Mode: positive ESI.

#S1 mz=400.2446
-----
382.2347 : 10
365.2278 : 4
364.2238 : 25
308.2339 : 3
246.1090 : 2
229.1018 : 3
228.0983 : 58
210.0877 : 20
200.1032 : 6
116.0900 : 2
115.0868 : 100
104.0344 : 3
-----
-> C19H34N3O6+; most likely C19H33N3O6 as [M+H]+. No structure assigned. Likely class: Carboxylic acids and derivatives. Eluted at 296 s.
Possible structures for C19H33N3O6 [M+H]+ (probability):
- CCCCCCCCCC(=O)NC(C(=O)NC1CCCNC1=O)C(O)C(=O)O (in silico) 0.12
- something else 0.88
Fragment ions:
- m/z 115.0868 C5H11N2O+
- m/z 200.1032 C8H14N3O3+
- m/z 210.0877 C9H12N3O3+ loss of C10H22O3
- m/z 228.0983 C9H14N3O4+ loss of C10H20O2
- m/z 364.2238 C19H30N3O4+ loss of 2 H2O
- m/z 382.2347 C19H32N3O5+ loss of H2O

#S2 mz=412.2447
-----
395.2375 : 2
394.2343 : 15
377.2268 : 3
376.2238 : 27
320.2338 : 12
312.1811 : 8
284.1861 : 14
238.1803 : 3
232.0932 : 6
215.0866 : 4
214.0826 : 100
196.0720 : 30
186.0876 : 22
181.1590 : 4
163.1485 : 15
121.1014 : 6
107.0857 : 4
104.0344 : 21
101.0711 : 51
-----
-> Composition C20H34N3O6+; not identified further. Likely class: Carboxylic acids and derivatives. Eluted at 319 s.
Fragment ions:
- m/z 101.0711 C4H9N2O+
- m/z 104.0344 C3H6NO3+
- m/z 121.1014 C9H13+
- m/z 163.1485 C12H19+
- m/z 181.1590 C12H21O+
- m/z 186.0876 C7H12N3O3+
- m/z 196.0720 C8H10N3O3+
- m/z 214.0826 C8H12N3O4+ loss of C12H22O2
- m/z 232.0932 C8H14N3O5+ loss of C12H20O
- m/z 284.1861 C15H26NO4+ loss of C5H8N2O2
- m/z 312.1811 C16H26NO5+ loss of C4H8N2O
- m/z 320.2338 C18H30N3O2+ loss of C2H4O4
- m/z 376.2238 C20H30N3O4+ loss of 2 H2O
- m/z 394.2343 C20H32N3O5+ loss of H2O

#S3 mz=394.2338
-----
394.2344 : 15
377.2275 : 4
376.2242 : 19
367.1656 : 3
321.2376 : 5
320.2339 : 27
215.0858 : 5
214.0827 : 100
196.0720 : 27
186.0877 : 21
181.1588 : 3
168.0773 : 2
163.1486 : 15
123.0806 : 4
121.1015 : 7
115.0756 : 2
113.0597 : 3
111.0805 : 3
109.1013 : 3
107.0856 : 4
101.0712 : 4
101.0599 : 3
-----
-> Composition C20H32N3O5+; not identified further. This ion alone may not settle the call. Eluted at 320 s.
Fragment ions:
- m/z 101.0712 C4H9N2O+
- m/z 121.1015 C9H13+
- m/z 163.1486 C12H19+
- m/z 186.0877 C7H12N3O3+
- m/z 196.0720 C8H10N3O3+ loss of C12H22O2
- m/z 214.0827 C8H12N3O4+ loss of C12H20O
- m/z 320.2339 C18H30N3O2+ loss of C2H2O3
- m/z 376.2242 C20H30N3O4+ loss of H2O
- m/z 394.2344 C20H32N3O5+ (precursor)

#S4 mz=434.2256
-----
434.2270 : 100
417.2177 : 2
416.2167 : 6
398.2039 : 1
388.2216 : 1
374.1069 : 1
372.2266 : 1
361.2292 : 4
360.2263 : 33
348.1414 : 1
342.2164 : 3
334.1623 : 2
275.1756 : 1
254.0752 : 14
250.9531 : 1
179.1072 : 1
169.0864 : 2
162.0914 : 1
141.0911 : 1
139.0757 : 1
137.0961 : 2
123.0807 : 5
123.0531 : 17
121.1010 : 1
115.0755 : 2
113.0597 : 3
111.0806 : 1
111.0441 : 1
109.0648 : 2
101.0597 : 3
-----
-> Composition C20H33N3NaO6+; not identified further. This ion alone may not settle the call. Eluted at 320 s.
Fragment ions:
- m/z 101.0597 C5H9O2+
- m/z 109.0648 C7H9O+
- m/z 113.0597 C6H9O2+
- m/z 115.0755 C6H11O2+
- m/z 123.0531 C4H8N2NaO+
- m/z 123.0807 C8H11O+
- m/z 137.0961 C9H13O+
- m/z 141.0911 C8H13O2+
- m/z 162.0914 C10H12NO+
- m/z 169.0864 C9H13O3+
- m/z 254.0752 C8H13N3NaO5+ loss of C12H20O
- m/z 334.1623 C16H25NNaO5+ loss of C4H8N2O
- m/z 342.2164 C18H29N3NaO2+ loss of C2H4O4
- m/z 360.2263 C18H31N3NaO3+ loss of C2H2O3
- m/z 372.2266 C19H31N3NaO3+ loss of CH2O3
- m/z 416.2167 C20H31N3NaO5+ loss of H2O
- m/z 434.2270 C20H33N3NaO6+ (precursor)

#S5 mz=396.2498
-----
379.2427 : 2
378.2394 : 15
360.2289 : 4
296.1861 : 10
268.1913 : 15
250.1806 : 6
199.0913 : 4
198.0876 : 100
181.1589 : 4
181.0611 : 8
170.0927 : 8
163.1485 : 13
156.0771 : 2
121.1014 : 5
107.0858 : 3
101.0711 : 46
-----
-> Composition C20H34N3O5+; not identified further. Likely class: Carboxylic acids and derivatives. Eluted at 336 s.
Fragment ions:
- m/z 101.0711 C4H9N2O+
- m/z 121.1014 C9H13+
- m/z 163.1485 C12H19+
- m/z 170.0927 C7H12N3O2+
- m/z 181.0611 C8H9N2O3+
- m/z 181.1589 C12H21O+
- m/z 198.0876 C8H12N3O3+ loss of C12H22O2
- m/z 250.1806 C15H24NO2+ loss of C5H10N2O3
- m/z 268.1913 C15H26NO3+ loss of C5H8N2O2
- m/z 296.1861 C16H26NO4+ loss of C4H8N2O
- m/z 360.2289 C20H30N3O3+ loss of 2 H2O
- m/z 378.2394 C20H32N3O4+ loss of H2O

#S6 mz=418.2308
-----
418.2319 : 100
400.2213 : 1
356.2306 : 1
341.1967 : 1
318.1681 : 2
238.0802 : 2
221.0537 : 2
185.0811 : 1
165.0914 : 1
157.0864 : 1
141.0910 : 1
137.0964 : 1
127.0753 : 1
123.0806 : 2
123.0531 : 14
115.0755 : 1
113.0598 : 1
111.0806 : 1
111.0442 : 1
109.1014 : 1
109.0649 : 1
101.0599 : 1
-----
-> Composition C20H33N3NaO5+; not identified further. Likely class: Carboxylic acids and derivatives. This ion alone may not settle the call. Eluted at 337 s.
Fragment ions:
- m/z 109.0649 C7H9O+
- m/z 109.1014 C8H13+
- m/z 111.0806 C7H11O+
- m/z 113.0598 C6H9O2+
- m/z 115.0755 C6H11O2+
- m/z 123.0531 C4H8N2NaO+
- m/z 123.0806 C8H11O+
- m/z 127.0753 C7H11O2+
- m/z 137.0964 C9H13O+
- m/z 157.0864 C8H13O3+
- m/z 165.0914 C10H13O2+
- m/z 221.0537 C8H10N2NaO4+ loss of C12H23NO
- m/z 238.0802 C8H13N3NaO4+ loss of C12H20O
- m/z 318.1681 C16H25NNaO4+ loss of C4H8N2O
- m/z 356.2306 C19H31N3NaO2+ loss of CH2O3
- m/z 400.2213 C20H31N3NaO4+ loss of H2O
- m/z 418.2319 C20H33N3NaO5+ (precursor)

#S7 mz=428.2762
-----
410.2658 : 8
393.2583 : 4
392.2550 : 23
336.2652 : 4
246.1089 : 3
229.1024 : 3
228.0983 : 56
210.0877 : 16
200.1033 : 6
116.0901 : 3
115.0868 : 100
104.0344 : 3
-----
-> C21H38N3O6+ fits the precursor and fragments; [M+H]+ of C21H37N3O6. Structure not assigned. Eluted at 355 s.
Fragment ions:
- m/z 115.0868 C5H11N2O+
- m/z 200.1033 C8H14N3O3+
- m/z 210.0877 C9H12N3O3+
- m/z 228.0983 C9H14N3O4+
- m/z 392.2550 C21H34N3O4+ loss of 2 H2O
- m/z 410.2658 C21H36N3O5+ loss of H2O

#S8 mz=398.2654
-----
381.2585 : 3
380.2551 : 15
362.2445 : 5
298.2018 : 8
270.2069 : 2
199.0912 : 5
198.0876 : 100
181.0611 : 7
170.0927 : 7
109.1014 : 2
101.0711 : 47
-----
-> Composition C20H36N3O5+; not identified further. Likely class: Carboxylic acids and derivatives. Eluted at 363 s.
Fragment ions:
- m/z 101.0711 C4H9N2O+
- m/z 170.0927 C7H12N3O2+
- m/z 181.0611 C8H9N2O3+
- m/z 198.0876 C8H12N3O3+
- m/z 298.2018 C16H28NO4+ loss of C4H8N2O
- m/z 362.2445 C20H32N3O3+ loss of 2 H2O
- m/z 380.2551 C20H34N3O4+ loss of H2O

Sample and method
Organism: Variovorax sp. OK202
MS platform: Q Exactive
Run details: strain: Variovorax sp. OK202; material: culture supernatant; medium: R2A; extract: methanol-water (1:1); method: C18 reverse phase, positive mode, Q Exactive
Study: Populus trees 153 microbial isolates
